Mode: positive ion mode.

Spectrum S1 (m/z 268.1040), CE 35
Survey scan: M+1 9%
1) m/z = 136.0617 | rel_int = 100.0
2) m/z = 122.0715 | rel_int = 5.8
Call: Ion formula probably C10H14N5O4+. RT = 14.7 min.
Chance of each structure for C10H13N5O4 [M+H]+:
- 2-(hydroxymethyl)-5-(2-imino-1H-purin-9-yl)oxolane-3,4-diol, N=c1nc2c(c[nH]1)ncn2C1OC(CO)C(O)C1O (10%)
- Adenosine, Nc1ncnc2c1ncn2C1OC(CO)C(O)C1O (7%)
- Nc1nncc2c1ncn2C1OC(CO)C(O)C1O (4%)
- 2-(6-aminopurin-9-yl)-5-methoxyoxolane-3,4-diol, COC1OC(n2cnc3c(N)ncnc32)C(O)C1O (4%)
- something else (75%)
Peaks:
- 122.0715 C6H8N3+
- 136.0617 C5H6N5+

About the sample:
Organism or sample type: Saccharomyces cerevisiae
MS platform: Thermo Q Exactive Orbitrap
Sample metadata: medium: yeast Synthetic Complete Medium; material: yeast cells; genotype: histone H3 H113N mutant; extract: 80% methanol
Dataset: A pathogenic role for histone H3 copper reductase activity in a yeast model of Friedreich’s Ataxia
